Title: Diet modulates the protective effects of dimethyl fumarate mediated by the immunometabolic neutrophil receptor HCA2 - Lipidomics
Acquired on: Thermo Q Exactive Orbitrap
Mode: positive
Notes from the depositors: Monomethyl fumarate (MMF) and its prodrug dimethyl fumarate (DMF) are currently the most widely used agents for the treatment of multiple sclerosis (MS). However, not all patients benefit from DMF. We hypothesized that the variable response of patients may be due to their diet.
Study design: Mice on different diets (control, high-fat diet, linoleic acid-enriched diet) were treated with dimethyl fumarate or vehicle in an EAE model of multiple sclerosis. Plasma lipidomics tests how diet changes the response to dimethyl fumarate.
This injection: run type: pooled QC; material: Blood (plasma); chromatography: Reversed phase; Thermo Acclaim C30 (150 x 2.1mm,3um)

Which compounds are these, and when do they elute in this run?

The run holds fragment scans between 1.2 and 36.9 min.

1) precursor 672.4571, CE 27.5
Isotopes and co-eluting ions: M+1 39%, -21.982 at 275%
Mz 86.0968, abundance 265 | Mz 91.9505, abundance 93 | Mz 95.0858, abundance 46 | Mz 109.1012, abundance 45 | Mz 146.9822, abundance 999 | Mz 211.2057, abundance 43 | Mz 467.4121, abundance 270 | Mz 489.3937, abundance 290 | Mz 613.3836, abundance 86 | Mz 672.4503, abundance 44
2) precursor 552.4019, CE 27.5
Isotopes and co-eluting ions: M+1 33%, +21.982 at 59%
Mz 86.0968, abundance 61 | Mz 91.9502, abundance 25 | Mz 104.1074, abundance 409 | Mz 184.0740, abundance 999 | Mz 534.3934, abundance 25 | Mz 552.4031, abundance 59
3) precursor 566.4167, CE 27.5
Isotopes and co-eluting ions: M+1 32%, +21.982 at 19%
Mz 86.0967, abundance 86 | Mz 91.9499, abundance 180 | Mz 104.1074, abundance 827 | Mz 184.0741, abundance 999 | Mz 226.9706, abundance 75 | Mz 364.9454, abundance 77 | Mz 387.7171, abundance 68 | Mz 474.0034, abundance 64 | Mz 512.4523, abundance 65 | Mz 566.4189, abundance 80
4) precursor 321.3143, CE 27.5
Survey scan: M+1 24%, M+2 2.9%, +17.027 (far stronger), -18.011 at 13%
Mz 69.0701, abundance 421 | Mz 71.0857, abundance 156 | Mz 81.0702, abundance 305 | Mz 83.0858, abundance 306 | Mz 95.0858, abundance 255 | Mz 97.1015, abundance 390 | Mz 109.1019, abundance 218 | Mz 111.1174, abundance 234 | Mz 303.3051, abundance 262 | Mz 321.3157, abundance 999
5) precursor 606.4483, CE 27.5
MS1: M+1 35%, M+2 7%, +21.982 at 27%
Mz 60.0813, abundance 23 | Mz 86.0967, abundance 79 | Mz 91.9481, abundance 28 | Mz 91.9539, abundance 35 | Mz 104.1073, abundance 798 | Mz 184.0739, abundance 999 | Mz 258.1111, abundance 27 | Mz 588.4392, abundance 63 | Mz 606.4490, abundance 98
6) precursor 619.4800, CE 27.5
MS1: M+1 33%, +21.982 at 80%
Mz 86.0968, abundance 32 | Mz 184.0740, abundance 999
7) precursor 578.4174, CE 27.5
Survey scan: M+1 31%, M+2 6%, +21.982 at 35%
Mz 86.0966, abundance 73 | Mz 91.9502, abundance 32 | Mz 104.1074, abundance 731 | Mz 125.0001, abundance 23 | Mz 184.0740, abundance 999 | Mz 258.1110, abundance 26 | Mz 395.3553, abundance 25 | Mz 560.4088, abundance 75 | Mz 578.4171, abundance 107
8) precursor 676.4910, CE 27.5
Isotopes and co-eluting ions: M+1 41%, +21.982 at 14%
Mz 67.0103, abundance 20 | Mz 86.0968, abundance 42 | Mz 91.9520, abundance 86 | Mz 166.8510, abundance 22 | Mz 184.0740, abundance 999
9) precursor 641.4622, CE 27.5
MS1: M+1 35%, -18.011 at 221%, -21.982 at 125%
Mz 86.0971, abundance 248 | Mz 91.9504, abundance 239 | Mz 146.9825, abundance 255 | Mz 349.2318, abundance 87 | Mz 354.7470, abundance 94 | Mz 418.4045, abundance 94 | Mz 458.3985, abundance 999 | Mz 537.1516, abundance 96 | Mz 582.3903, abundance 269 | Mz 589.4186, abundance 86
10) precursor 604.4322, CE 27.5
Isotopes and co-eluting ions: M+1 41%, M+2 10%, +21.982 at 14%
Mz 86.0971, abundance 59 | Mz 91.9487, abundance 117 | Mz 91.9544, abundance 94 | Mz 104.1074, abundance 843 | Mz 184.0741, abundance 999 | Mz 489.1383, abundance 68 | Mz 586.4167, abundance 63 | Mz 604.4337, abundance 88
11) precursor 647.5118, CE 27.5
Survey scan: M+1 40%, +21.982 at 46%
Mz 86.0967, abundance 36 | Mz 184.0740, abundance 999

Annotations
1 (672.4571): Lipid PC 26:0 (C34H68NO8P, [M+Na]+); chains and positions are not fixed. (p = 0.93). It comes off at 5.87 min.
Peaks:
  613.3836 C31H59NaO8P+ loss of C3H9N
  467.4121 C29H55O4+
  211.2057 C14H27O+
  146.9822 C2H5NaO4P+
  109.1012 C8H13+
  95.0858 C7H11+
  86.0968 C5H12N+
2 (552.4019): [M+H]+ of LPC 20:0, C28H58NO7P (rule-based lipid annotation). It comes off at 4.70 min.
Peaks:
  552.4031 C28H59NO7P+ precursor
  184.0740 C5H15NO4P+
  104.1074 C5H14NO+
  86.0968 C5H12N+
3 (566.4167): Lipid: LPC 21:0 (C29H60NO7P, [M+H]+). It comes off at 5.41 min.
Peaks:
  566.4189 C29H61NO7P+ precursor
  184.0741 C5H15NO4P+
  104.1074 C5H14NO+
  86.0967 C5H12N+
4 (321.3143): Ion formula C22H41O+; adduct and structure open. Class: Fatty Acyls. It comes off at 5.88 min.
Peaks:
  321.3157 C22H41O+ precursor
  303.3051 C22H39+ loss of H2O
  111.1174 C8H15+
  109.1019 C8H13+
  97.1015 C7H13+
  95.0858 C7H11+
  83.0858 C6H11+
  81.0702 C6H9+
  71.0857 C5H11+
  69.0701 C5H9+
5 (606.4483): lysophosphatidylcholine; LPC 24:1; C32H64NO7P; [M+H]+. It comes off at 5.87 min.
Peaks:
  606.4490 C32H65NO7P+ precursor
  588.4392 C32H63NO6P+ loss of H2O
  184.0739 C5H15NO4P+
  104.1073 C5H14NO+
  86.0967 C5H12N+
6 (619.4800): SM 28:1;O2, C33H67N2O6P, [M+H]+; sphingomyelin by its class-specific fragments. Only the total of carbons and double bonds is known. It comes off at 4.84 min.
Peaks:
  184.0740 C5H15NO4P+
7 (578.4174): Level 3: LPC 22:1 | C30H60NO7P | [M+H]+. It comes off at 4.82 min.
Peaks:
  578.4171 C30H61NO7P+ precursor
  560.4088 C30H59NO6P+ loss of H2O
  184.0740 C5H15NO4P+
  104.1074 C5H14NO+
  86.0966 C5H12N+
8 (676.4910): phosphatidylcholine; PC 28:1; C36H70NO8P; [M+H]+. It comes off at 6.01 min.
Peaks:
  184.0740 C5H15NO4P+
  86.0968 C5H12N+
9 (641.4622): Likely formula C33H67N2O6P ([M+Na]+, ion C33H67N2NaO6P+). Class: Sphingolipids. (p = 0.95). It comes off at 4.84 min.
Peaks:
  582.3903 C30H58NNaO6P+ loss of C3H9N
  146.9825 C2H5NaO4P+
  86.0971 C5H12N+
10 (604.4322): Lipid: LPC 24:2 (C32H62NO7P, [M+H]+). It comes off at 5.00 min.
Peaks:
  604.4337 C32H63NO7P+ precursor
  184.0741 C5H15NO4P+
  104.1074 C5H14NO+
  86.0971 C5H12N+
11 (647.5118): Likely formula C35H71N2O6P ([M+H]+, ion C35H72N2O6P+). Class: Sphingolipids. It comes off at 5.76 min.
Peaks:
  184.0740 C5H15NO4P+
